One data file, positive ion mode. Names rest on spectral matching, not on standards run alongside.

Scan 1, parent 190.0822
116.071 / 100 C5H10NO2+ (CH2N2O2 lost)
130.050 / 47 C5H8NO3+ (CH4N2O lost)
98.061 / 37 C5H8NO+ (CH4N2O3 lost)
173.056 / 35 C6H9N2O4+ (NH3 lost)
133.061 / 33 C4H9N2O3+ (C2H3NO lost)
84.081 / 23 C5H10N+ (CH2N2O4 lost)
129.102 / 17
84.045 / 15 C4H6NO+ (C2H6N2O3 lost)
130.086 / 12
126.055 / 12
127.051 / 12 C5H7N2O2+ (CH5NO2 lost)
148.061 / 10 C5H10NO4+ (CH2N2 lost)
87.056 / 9 C3H7N2O+ (C3H5NO3 lost)
102.055 / 8 C4H8NO2+ (C2H4N2O2 lost)
132.066 / 8 C5H10NO3+ (CH2N2O lost)
145.061 / 7 C5H9N2O3+ (CH3NO lost)
86.061 / 7 C4H8NO+ (C2H4N2O3 lost)
172.061 / 6
126.092 / 6
172.097 / 6
70.066 / 6 C4H8N+ (C2H4N2O4 lost)
101.024 / 6 C4H5O3+ (C2H7N3O lost)
117.074 / 5
68.004 / 5
68.095 / 5
128.071 / 4
88.040 / 4 C3H6NO2+ (C3H6N2O2 lost)
Result: Likely formula C6H11N3O4 ([M+H]+, ion C6H12N3O4+). Confidence 0.94. RT = 532 s Collision energy 35.
Candidates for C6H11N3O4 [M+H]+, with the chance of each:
Glycyl-asparagine, NCC(=O)NC(CC(N)=O)C(=O)O 0.40
2-Guanidinopentanedioic acid, NC(N)=NC(CCC(=O)O)C(=O)O 0.03
something else 0.57

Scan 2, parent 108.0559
81.045 / 100 C4H5N2+ (HCN lost)
108.056 / 64 C5H6N3+ precursor
Result: Likely formula C5H5N3 ([M+H]+, ion C5H6N3+). Confidence 0.98. RT = 532 s Collision energy 35.
Candidates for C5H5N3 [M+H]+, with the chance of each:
2-(1H-imidazol-5-yl)acetonitrile, N#CCc1cnc[nH]1 0.12
2-(1H-pyrazol-5-yl)acetonitrile, N#CCc1ccn[nH]1 0.05
something else 0.83

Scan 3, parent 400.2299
400.230 / 100 C16H30N7O5+ precursor
70.066 / 43 C4H8N+
255.145 / 27 C11H19N4O3+ (C5H11N3O2 lost)
175.119 / 12 C6H15N4O2+
312.166 / 11
383.204 / 11 C16H27N6O5+ (NH3 lost)
140.082 / 9 C6H10N3O+
158.092 / 9 C6H12N3O2+
127.087 / 8 C6H11N2O+
155.082 / 6 C7H11N2O2+
115.087 / 6 C5H11N2O+
112.087 / 6 C5H10N3+
212.139 / 5 C10H18N3O2+ (C6H12N4O3 lost)
215.114 / 5 C8H15N4O3+ (C8H15N3O2 lost)
304.873 / 4
84.081 / 3 C5H10N+
329.194 / 3 C13H25N6O4+ (C3H5NO lost)
116.071 / 3 C5H10NO2+
187.108 / 3 C8H15N2O3+
202.144 / 3 C10H20NO3+ (C6H10N6O2 lost)
129.066 / 3 C5H9N2O2+
193.133 / 3 C11H17N2O+
229.130 / 3 C9H17N4O3+ (C7H13N3O2 lost)
213.123 / 3 C10H17N2O3+ (C6H13N5O2 lost)
272.172 / 3 C11H22N5O3+ (C5H8N2O2 lost)
197.104 / 2 C8H13N4O2+
152.082 / 2 C7H10N3O+
129.102 / 2 C6H13N2O+
166.098 / 2 C8H12N3O+
169.108 / 2 C7H13N4O+
90.055 / 2 C3H8NO2+
326.182 / 2
366.177 / 2
86.061 / 2 C4H8NO+
71.069 / 2
Result: Likely formula C16H29N7O5 ([M+H]+, ion C16H30N7O5+). Likely class: Polypeptides. Confidence 0.97. RT = 533 s Collision energy 35.

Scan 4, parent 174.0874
114.055 / 100 C5H8NO2+ (CH4N2O lost)
70.066 / 69 C4H8N+ (C2H4N2O3 lost)
174.087 / 44 C6H12N3O3+ precursor
71.050 / 14 C4H7O+ (C2H5N3O2 lost)
60.056 / 8
Result: Likely formula C6H11N3O3 ([M+H]+, ion C6H12N3O3+). Likely class: Carboxylic acids and derivatives. Confidence 0.81. RT = 534 s Collision energy 35.
Candidates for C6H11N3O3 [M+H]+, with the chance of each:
2-oxoarginine, N=C(N)NCCCC(=O)C(=O)O 0.54
something else 0.46

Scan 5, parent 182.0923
95.061 / 100 C5H7N2+ (C3H5NO2 lost)
138.103 / 58 C7H12N3+ (CO2 lost)
136.076 / 5
Result: The ion is C8H12N3O2+. Confidence 1.00. RT = 541 s Collision energy 35.

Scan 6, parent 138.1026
95.061 / 100 C5H7N2+ (C2H5N lost)
138.103 / 59 C7H12N3+ precursor
110.072 / 6 C5H8N3+ (C2H4 lost)
109.064 / 5
121.076 / 4 C7H9N2+ (NH3 lost)
Result: The ion is C7H12N3+. Confidence 1.00. RT = 541 s Collision energy 35.

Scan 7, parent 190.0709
130.050 / 100 C5H8NO3+ (C2H4O2 lost)
116.071 / 90 C5H10NO2+ (C2H2O3 lost)
129.102 / 49
84.081 / 47 C5H10N+ (C2H2O5 lost)
98.061 / 42 C5H8NO+ (C2H4O4 lost)
173.056 / 38
133.061 / 36
84.045 / 26 C4H6NO+ (C3H6O4 lost)
148.060 / 23 C5H10NO4+ (C2H2O lost)
130.086 / 21
102.055 / 20 C4H8NO2+ (C3H4O3 lost)
126.055 / 14 C6H8NO2+ (CH2O2 + H2O lost)
172.097 / 12
127.050 / 12
172.060 / 9 C7H10NO4+ (H2O lost)
70.066 / 9 C4H8N+ (C3H4O5 lost)
126.091 / 8
128.071 / 8 C6H10NO2+ (CH2O3 lost)
145.061 / 6
144.066 / 6 C6H10NO3+ (CH2O2 lost)
87.056 / 6
137.962 / 5
152.102 / 4
128.867 / 4
67.055 / 4 C5H7+ (C2H5NO5 lost)
Result: Likely formula C7H11NO5 ([M+H]+, ion C7H12NO5+). Likely class: Carboxylic acids and derivatives. Confidence 1.00. RT = 541 s Collision energy 35.
Candidates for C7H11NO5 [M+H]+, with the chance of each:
N-acetyl-dl-glutamic acid, CC(=O)NC(CCC(=O)O)C(=O)O 0.44
something else 0.56

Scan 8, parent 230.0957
127.033 / 100 C5H7N2S+ (C4H9NO2 lost)
186.106 / 49 C8H16N3S+ (CO2 lost)
60.082 / 19 C3H10N+ protonated trimethylamine
230.096 / 16 C9H16N3O2S+ precursor
114.066 / 14
70.066 / 13
116.071 / 9
166.097 / 5
Result: Neutral formula C9H15N3O2S ([M+H]+); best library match Ergothioneine, SMILES C[N+](C)(C)C(Cc1c[nH]c(=S)[nH]1)C(=O)[O-]. Compound class: Organic acids and derivatives > Carboxylic acids and derivatives. RT = 547 s Collision energy 35.

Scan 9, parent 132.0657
90.055 / 100 C3H8NO2+ (C2H2O lost)
86.061 / 8 C4H8NO+ (CH2O2 lost)
Result: Likely formula C5H9NO3 ([M+H]+, ion C5H10NO3+). Likely class: Carboxylic acids and derivatives. Confidence 0.99. RT = 548 s Collision energy 35.
Candidates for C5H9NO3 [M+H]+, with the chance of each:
N-acetylalanine, CC(=O)NC(C)C(=O)O 0.28
something else 0.72

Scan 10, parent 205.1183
115.087 / 100 C5H11N2O+ (C3H6O3 lost)
70.066 / 34 C4H8N+ (C4H9NO4 lost)
116.071 / 28 C5H10NO2+ (C3H7NO2 lost)
90.056 / 27 C3H8NO2+ (C5H9NO2 lost)
188.092 / 21 C8H14NO4+ (NH3 lost)
149.023 / 21
159.076 / 21 C6H11N2O3+ (C2H6O lost)
124.040 / 19 C6H6NO2+ (C2H11NO2 lost)
88.040 / 18 C3H6NO2+ (C5H11NO2 lost)
187.108 / 17 C8H15N2O3+ (H2O lost)
170.045 / 13
74.024 / 10 C2H4NO2+ (C6H13NO2 lost)
205.118 / 10 C8H17N2O4+ precursor
130.050 / 7 C5H8NO3+ (C3H9NO lost)
145.061 / 7 C5H9N2O3+ (C3H8O lost)
133.097 / 7 C5H13N2O2+ (C3H4O2 lost)
87.045 / 6 C4H7O2+ (C4H10N2O2 lost)
70.029 / 6 C3H4NO+ (C5H13NO3 lost)
142.087 / 5 C7H12NO2+ (CH5NO2 lost)
99.056 / 4 C4H7N2O+ (C4H10O3 lost)
Result: Likely formula C8H16N2O4 ([M+H]+, ion C8H17N2O4+). Likely class: Carboxylic acids and derivatives. Confidence 0.97. RT = 553 s Collision energy 35.

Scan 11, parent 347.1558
201.087 / 100 C8H13N2O4+ (C5H10N2O3 lost)
101.071 / 70 C4H9N2O+
102.055 / 64 C4H8NO2+
129.066 / 51 C5H9N2O2+
136.062 / 30
84.045 / 30 C4H6NO+
90.056 / 30 C3H8NO2+
155.082 / 13 C7H11N2O2+ (C6H12N2O5 lost)
129.102 / 11 C6H13N2O+
175.119 / 9 C6H15N4O2+ (C7H8O5 lost)
130.050 / 9 C5H8NO3+
84.081 / 8 C5H10N+
241.082 / 7 C10H13N2O5+ (C3H10N2O2 lost)
70.066 / 7 C4H8N+
219.098 / 7 C8H15N2O5+ (C5H8N2O2 lost)
183.076 / 6 C8H11N2O3+ (C5H12N2O4 lost)
259.093 / 6 C10H15N2O6+ (C3H8N2O lost)
173.092 / 6 C7H13N2O3+ (C6H10N2O4 lost)
258.108 / 6 C10H16N3O5+ (C3H7NO2 lost)
Result: Likely formula C13H22N4O7 ([M+H]+, ion C13H23N4O7+). Confidence 0.97. RT = 554 s Collision energy 35.

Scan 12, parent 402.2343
70.066 / 100 C4H8N+
244.166 / 88 C11H22N3O3+ (C6H10N2O3 lost)
129.102 / 39 C6H13N2O+
402.235 / 36 C17H32N5O6+ precursor
129.018 / 23 C5H5O4+
84.081 / 21 C5H10N+
147.113 / 20 C6H15N2O2+
226.155 / 17 C11H20N3O2+ (C6H12N2O4 lost)
131.082 / 16 C5H11N2O2+
187.108 / 16 C8H15N2O3+
173.092 / 15 C7H13N2O3+
217.118 / 14 C9H17N2O4+ (C8H15N3O2 lost)
185.081 / 12 C9H13O4+
175.119 / 9 C6H15N4O2+
127.087 / 9 C6H11N2O+
159.076 / 8 C6H11N2O3+
157.013 / 7 C6H5O5+
110.072 / 7 C5H8N3+
90.056 / 7 C3H8NO2+
203.103 / 7 C8H15N2O4+ (C9H17N3O2 lost)
86.097 / 6 C5H12N+
116.071 / 6 C5H10NO2+
139.003 / 6
71.069 / 5
115.087 / 5 C5H11N2O+
86.061 / 5 C4H8NO+
155.081 / 5 C7H11N2O2+
209.129 / 5 C11H17N2O2+ (C6H15N3O4 lost)
130.086 / 5 C6H12NO2+
72.081 / 4 C4H10N+
112.087 / 4 C5H10N3+
244.128 / 4
101.108 / 4 C5H13N2+
Result: Likely formula C17H31N5O6 ([M+H]+, ion C17H32N5O6+). Likely class: Polypeptides. Confidence 0.97. RT = 554 s Collision energy 35.

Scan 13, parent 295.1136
211.071 / 100 C9H11N2O4+ (CH8O4 lost)
259.092 / 71 C10H15N2O6+ (2 H2O lost)
194.045 / 28 C9H8NO4+ (CH11NO4 lost)
87.056 / 19 C3H7N2O+
150.055 / 14 C8H8NO2+ (C2H11NO6 lost)
133.061 / 13 C4H9N2O3+ (C6H10O5 lost)
84.081 / 11 C5H10N+
70.066 / 11 C4H8N+
197.092 / 10 C9H13N2O3+ (CH6O5 lost)
165.066 / 9 C8H9N2O2+ (C2H10O6 lost)
110.072 / 9
154.050 / 9 C7H8NO3+ (C3H11NO5 lost)
122.060 / 9 C7H8NO+ (C3H11NO7 lost)
129.102 / 8 C6H13N2O+ (C4H6O7 lost)
213.087 / 8 C9H13N2O4+ (CH6O4 lost)
72.081 / 8 C4H10N+
108.045 / 7 C6H6NO+ (C4H13NO7 lost)
167.082 / 7 C8H11N2O2+ (C2H8O6 lost)
166.050 / 7 C8H8NO3+ (C2H11NO5 lost)
84.045 / 6 C4H6NO+
81.034 / 6 C5H5O+
86.060 / 6 C4H8NO+
179.081 / 5 C9H11N2O2+ (CH8O6 lost)
88.040 / 5 C3H6NO2+
138.055 / 5 C7H8NO2+ (C3H11NO6 lost)
96.045 / 5 C5H6NO+ (C5H13NO7 lost)
115.087 / 5 C5H11N2O+ (C5H8O7 lost)
97.029 / 5 C5H5O2+ (C5H14N2O6 lost)
195.076 / 4 C9H11N2O3+ (CH8O5 lost)
Result: Likely formula C10H18N2O8 ([M+H]+, ion C10H19N2O8+). Confidence 0.96. RT = 555 s Collision energy 35.

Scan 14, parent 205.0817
115.087 / 100 C5H11N2O+ (C2H2O4 lost)
70.066 / 41 C4H8N+ (C3H5NO5 lost)
159.076 / 40 C6H11N2O3+ (CH2O2 lost)
90.055 / 35 C3H8NO2+ (C4H5NO3 lost)
116.071 / 33 C5H10NO2+ (C2H3NO3 lost)
149.023 / 26
88.040 / 24 C3H6NO2+ (C4H7NO3 lost)
187.108 / 20
188.092 / 18
124.040 / 15 C6H6NO2+ (CH7NO3 lost)
205.082 / 15 C7H13N2O5+ precursor
170.045 / 15 C7H8NO4+ (H2O + NH3 lost)
70.029 / 12 C3H4NO+ (C4H9NO4 lost)
74.024 / 12 C2H4NO2+ (C5H9NO3 lost)
142.086 / 9
145.061 / 8 C5H9N2O3+ (C2H4O2 lost)
133.097 / 8 C5H13N2O2+ (C2O3 lost)
187.071 / 7 C7H11N2O4+ (H2O lost)
110.072 / 7
188.071 / 6
130.050 / 5 C5H8NO3+ (C2H5NO2 lost)
87.045 / 5 C4H7O2+ (C3H6N2O3 lost)
146.060 / 5
113.071 / 5 C5H9N2O+ (C2H4O4 lost)
98.061 / 4 C5H8NO+ (C2H5NO4 lost)
84.045 / 4 C4H6NO+ (C3H7NO4 lost)
146.045 / 4 C5H8NO4+ (C2H5NO lost)
Result: Likely formula C7H12N2O5 ([M+H]+, ion C7H13N2O5+). Confidence 0.96. RT = 556 s Collision energy 35.
Candidates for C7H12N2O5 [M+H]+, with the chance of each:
aspartylalanine, CC(NC(=O)C(N)CC(=O)O)C(=O)O 0.11
beta-aspartyl-alanine, CC(NC(=O)CC(N)C(=O)O)C(=O)O 0.04
something else 0.85

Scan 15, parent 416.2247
416.225 / 100 C16H30N7O6+ precursor
70.066 / 43 C4H8N+
255.145 / 30 C11H19N4O3+ (C5H11N3O3 lost)
140.082 / 11 C6H10N3O+
175.119 / 10 C6H15N4O2+
158.092 / 9 C6H12N3O2+
312.166 / 9 C13H22N5O4+ (C3H8N2O2 lost)
115.087 / 8 C5H11N2O+
399.198 / 7 C16H27N6O6+ (NH3 lost)
212.139 / 7 C10H18N3O2+
129.102 / 7 C6H13N2O+
127.087 / 6 C6H11N2O+
112.087 / 4 C5H10N3+
381.188 / 4
215.114 / 4 C8H15N4O3+
116.071 / 4 C5H10NO2+
155.081 / 3 C7H11N2O2+
186.124 / 3 C8H16N3O2+
84.081 / 3 C5H10N+
117.066 / 3 C4H9N2O2+
224.102 / 2
272.172 / 2 C11H22N5O3+ (C5H8N2O3 lost)
145.061 / 2 C5H9N2O3+
152.082 / 2 C7H10N3O+
386.214 / 2
382.172 / 2
213.123 / 2 C10H17N2O3+
113.071 / 2 C5H9N2O+
Result: Likely formula C16H29N7O6 ([M+H]+, ion C16H30N7O6+). Likely class: Polypeptides. Confidence 0.98. RT = 564 s Collision energy 35.

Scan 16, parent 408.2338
227.139 / 100 C11H19N2O3+ (C6H15NO5 lost)
324.192 / 90 C16H26N3O4+ (CH8O4 lost)
84.081 / 64 C5H10N+
70.066 / 55 C4H8N+
181.134 / 49 C10H17N2O+
129.102 / 34 C6H13N2O+
372.213 / 23 C17H30N3O6+ (2 H2O lost)
81.034 / 23 C5H5O+
354.202 / 21 C17H28N3O5+ (3 H2O lost)
228.123 / 19 C11H18NO4+ (C6H16N2O4 lost)
82.066 / 17 C5H8N+
307.166 / 17 C16H23N2O4+ (CH11NO4 lost)
72.081 / 17 C4H10N+
225.123 / 16
246.181 / 16 C11H24N3O3+ (C6H10O5 lost)
86.097 / 15 C5H12N+
173.056 / 13 C6H9N2O4+
210.112 / 13 C11H16NO3+ (C6H18N2O5 lost)
408.233 / 12 C17H34N3O8+ precursor
186.124 / 11 C8H16N3O2+
373.197 / 11 C17H29N2O7+ (H2O + NH3 lost)
110.072 / 11 C5H8N3+
337.176 / 11 C17H25N2O5+ (H9NO3 lost)
229.155 / 10 C11H21N2O3+ (C6H13NO5 lost)
207.113 / 10 C11H15N2O2+
145.061 / 9 C5H9N2O3+
355.185 / 9
147.113 / 9 C6H15N2O2+
175.119 / 9
136.076 / 8 C8H10NO+
192.102 / 8 C11H14NO2+
255.134 / 7
111.044 / 7 C6H7O2+
179.118 / 7 C10H15N2O+
325.195 / 7
86.061 / 7 C4H8NO+
Result: Likely formula C17H33N3O8 ([M+H]+, ion C17H34N3O8+). Likely class: Carboxylic acids and derivatives. Confidence 0.95. RT = 566 s Collision energy 35.
Candidates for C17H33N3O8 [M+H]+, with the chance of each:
CC(C)C(NC(=O)C(N)CCCCNCC(=O)C(O)C(O)C(O)CO)C(=O)O (in silico) 0.13
something else 0.87

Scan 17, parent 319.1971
129.102 / 100 C6H13N2O+ (C7H14N2O4 lost)
84.081 / 65 C5H10N+
147.113 / 51 C6H15N2O2+ (C7H12N2O3 lost)
319.198 / 45 C13H27N4O5+ precursor
145.097 / 37 C6H13N2O2+ (C7H14N2O3 lost)
130.086 / 33 C6H12NO2+ (C7H15N3O3 lost)
248.161 / 21 C10H22N3O4+ (C3H5NO lost)
173.092 / 19 C7H13N2O3+ (C6H14N2O2 lost)
230.150 / 18 C10H20N3O3+ (C3H7NO2 lost)
70.066 / 14 C4H8N+
74.061 / 14 C3H8NO+
84.045 / 13 C4H6NO+
110.072 / 13 C5H8N3+
175.119 / 12 C6H15N4O2+ (C7H12O3 lost)
100.076 / 12 C5H10NO+
116.071 / 11 C5H10NO2+
218.150 / 10 C9H20N3O3+ (C4H7NO2 lost)
274.031 / 6
155.082 / 6 C7H11N2O2+ (C6H16N2O3 lost)
101.071 / 6 C4H9N2O+
95.061 / 6 C5H7N2+
156.077 / 6 C6H10N3O2+ (C7H17NO3 lost)
62.888 / 5
120.858 / 5
128.071 / 5 C6H10NO2+ (C7H17N3O3 lost)
76.918 / 5
129.066 / 4 C5H9N2O2+ (C8H18N2O3 lost)
139.077 / 4
127.087 / 4 C6H11N2O+ (C7H16N2O4 lost)
239.749 / 4
130.050 / 4 C5H8NO3+ (C8H19N3O2 lost)
Result: Likely formula C13H26N4O5 ([M+H]+, ion C13H27N4O5+). Likely class: Polypeptides. Confidence 0.97. RT = 568 s Collision energy 35.
Candidates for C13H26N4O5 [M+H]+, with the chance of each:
threonylalanyllysine, CC(NC(=O)C(N)C(C)O)C(=O)NC(CCCCN)C(=O)O 0.42
something else 0.58

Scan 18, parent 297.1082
136.076 / 100 C8H10NO+ (C5H7NO5 lost)
165.055 / 34 C9H9O3+ (C4H8N2O3 lost)
182.081 / 32 C9H12NO3+ (C4H5NO3 lost)
148.006 / 31
110.072 / 24
194.085 / 17
283.031 / 16
74.007 / 16
251.102 / 15 C12H15N2O4+ (CH2O2 lost)
119.049 / 13 C8H7O+ (C5H10N2O5 lost)
85.040 / 13 C3H5N2O+
84.081 / 12 C5H10N+
146.027 / 12
70.066 / 12 C4H8N+
192.033 / 11
88.040 / 11 C3H6NO2+
177.999 / 10
129.102 / 10 C6H13N2O+ (C7H4O5 lost)
216.066 / 10 C12H10NO3+ (CH7NO3 lost)
73.029 / 8 C3H5O2+
130.086 / 7 C6H12NO2+ (C7H5NO4 lost)
62.970 / 6
123.044 / 6 C7H7O2+ (C6H10N2O4 lost)
297.108 / 6 C13H17N2O6+ precursor
70.030 / 6 C3H4NO+
68.055 / 6
120.011 / 6
76.986 / 6 CHO4+
62.922 / 6
72.081 / 6 C4H10N+
122.071 / 6
73.878 / 5
281.051 / 5
108.978 / 5
156.077 / 5
147.044 / 5 C9H7O2+ (C4H10N2O4 lost)
Result: Likely formula C13H16N2O6 ([M+H]+, ion C13H17N2O6+). Confidence 0.94. RT = 568 s Collision energy 35.
Candidates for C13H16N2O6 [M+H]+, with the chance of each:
Aspartyltyrosine, NC(CC(=O)O)C(=O)NC(Cc1ccc(O)cc1)C(=O)O 0.21
NC(CC(=O)NC(Cc1ccc(O)cc1)C(=O)O)C(=O)O 0.09
something else 0.70

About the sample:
Source: Bacteroides thetaiotaomicron
Acquired on: Thermo Q-Exactive HF
Time: 24 h
Treatment: 13C-labelled inulin tracer
Material: microbial cells
Method: HILIC-HRMS
Strain: ATCC 29148
This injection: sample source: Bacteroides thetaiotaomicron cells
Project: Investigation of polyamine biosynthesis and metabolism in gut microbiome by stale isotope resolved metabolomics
